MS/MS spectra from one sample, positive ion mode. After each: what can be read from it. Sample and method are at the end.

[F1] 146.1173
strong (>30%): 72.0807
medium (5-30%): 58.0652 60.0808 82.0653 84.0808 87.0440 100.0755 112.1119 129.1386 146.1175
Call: Ion formula C7H16NO2+; adduct and structure open. Retention 7.1 min. Collision energy 50.
Annotated peaks: m/z 146.1175 C7H16NO2+ (precursor) | m/z 100.0755 C5H10NO+ (loss of C2H6O) | m/z 87.0440 C4H7O2+ (loss of C3H9N) | m/z 84.0808 C5H10N+ (loss of C2H6O2) | m/z 82.0653 C5H8N+ (loss of C2H8O2) | m/z 72.0807 C4H10N+ (loss of C3H6O2) | m/z 60.0808 C3H10N+ (loss of C4H6O2) | m/z 58.0652 C3H8N+ (loss of C4H8O2)

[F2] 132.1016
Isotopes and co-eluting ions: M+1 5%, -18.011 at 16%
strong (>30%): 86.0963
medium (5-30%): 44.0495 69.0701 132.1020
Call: Ion formula C6H14NO2+; adduct and structure open. Likely class: Carboxylic acids and derivatives. Possibly formed in the source. Retention 7.1 min. Collision energy 50.
Annotated peaks: m/z 132.1020 C6H14NO2+ (precursor) | m/z 86.0963 C5H12N+ (loss of CH2O2) | m/z 69.0701 C5H9+ (loss of CH5NO2) | m/z 44.0495 C2H6N+ (loss of C4H8O2)

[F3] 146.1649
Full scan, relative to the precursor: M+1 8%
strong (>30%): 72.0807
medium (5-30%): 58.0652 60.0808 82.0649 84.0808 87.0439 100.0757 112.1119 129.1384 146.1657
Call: [M+H]+ of C7H19N3: spermidine, NCCCCNCCCN. Likely class: Organonitrogen compounds. Retention 7.1 min. Collision energy 50.
Chance of each structure for C7H19N3 [M+H]+: spermidine, NCCCCNCCCN, p=92% | not listed, p=8%
Annotated peaks: m/z 146.1657 C7H20N3+ (precursor) | m/z 129.1384 C7H17N2+ (loss of NH3) | m/z 72.0807 C4H10N+ (loss of C3H10N2) | m/z 60.0808 C3H10N+ (loss of C4H10N2) | m/z 58.0652 C3H8N+ (loss of C4H12N2)

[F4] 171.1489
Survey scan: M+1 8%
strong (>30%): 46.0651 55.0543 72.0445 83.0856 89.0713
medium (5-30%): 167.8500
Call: [M+H]+ of C9H18N2O: 3-Cyclohexyl-1,1-dimethylurea, CN(C)C(=O)NC1CCCCC1. Retention 7.1 min. Collision energy 50.
Chance of each structure for C9H18N2O [M+H]+: 3-Cyclohexyl-1,1-dimethylurea, CN(C)C(=O)NC1CCCCC1, p=92% | not listed, p=8%
Annotated peaks: m/z 89.0713 C3H9N2O+ (loss of C6H10) | m/z 83.0856 C6H11+ (loss of C3H8N2O) | m/z 72.0445 C3H6NO+ (loss of C6H13N) | m/z 55.0543 C4H7+ | m/z 46.0651 C2H8N+

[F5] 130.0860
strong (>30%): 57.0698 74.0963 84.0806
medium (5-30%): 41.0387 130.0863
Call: C6H12NO2+; most likely C6H11NO2 as [M+H]+. No structure assigned. Retention 7.1 min. Collision energy 50.
Chance of each structure for C6H11NO2 [M+H]+: Pipecolic acid, O=C(O)C1CCCCN1, p=21% | 2-imino-4-methylpentanoic acid, CC(C)CC(=N)C(=O)O, p=3% | not listed, p=76%
Annotated peaks: m/z 130.0863 C6H12NO2+ (precursor) | m/z 84.0806 C5H10N+ (loss of CH2O2) | m/z 74.0963 C4H12N+ (loss of C2O2) | m/z 57.0698 C4H9+ (loss of C2H3NO2) | m/z 41.0387 C3H5+ (loss of C3H7NO2)

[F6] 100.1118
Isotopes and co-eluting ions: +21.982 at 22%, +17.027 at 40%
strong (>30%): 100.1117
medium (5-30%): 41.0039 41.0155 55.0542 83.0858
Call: Ion formula C6H14N+; adduct and structure open. Retention 7.1 min. Collision energy 50.
Annotated peaks: m/z 100.1117 C6H14N+ (precursor) | m/z 83.0858 C6H11+ (loss of NH3) | m/z 55.0542 C4H7+ (loss of C2H7N)

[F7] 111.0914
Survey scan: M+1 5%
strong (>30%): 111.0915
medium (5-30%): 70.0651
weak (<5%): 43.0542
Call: Ion formula C6H11N2+; adduct and structure open. Retention 7.1 min. Collision energy 50.
Annotated peaks: m/z 111.0915 C6H11N2+ (precursor) | m/z 70.0651 C4H8N+ (loss of C2H3N) | m/z 43.0542 C3H7+ (loss of C3H4N2)

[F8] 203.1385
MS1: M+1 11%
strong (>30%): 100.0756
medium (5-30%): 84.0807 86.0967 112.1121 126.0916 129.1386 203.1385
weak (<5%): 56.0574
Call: Ion formula C9H19N2O3+; adduct and structure open. Likely class: Carboxylic acids and derivatives. Retention 7.1 min. Collision energy 50.
Annotated peaks: m/z 203.1385 C9H19N2O3+ (precursor) | m/z 129.1386 C7H17N2+ (loss of C2H2O3) | m/z 126.0916 C7H12NO+ (loss of C2H7NO2) | m/z 112.1121 C7H14N+ (loss of C2H5NO3) | m/z 100.0756 C5H10NO+ | m/z 86.0967 C5H12N+ | m/z 84.0807 C5H10N+

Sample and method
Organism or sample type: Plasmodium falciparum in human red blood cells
Instrument: Thermo Orbitrap Exploris 240
Health: infected
Time: 8 h
Dose: 41 µM
Material: red blood cells
Strain: PfD7-GFP
Run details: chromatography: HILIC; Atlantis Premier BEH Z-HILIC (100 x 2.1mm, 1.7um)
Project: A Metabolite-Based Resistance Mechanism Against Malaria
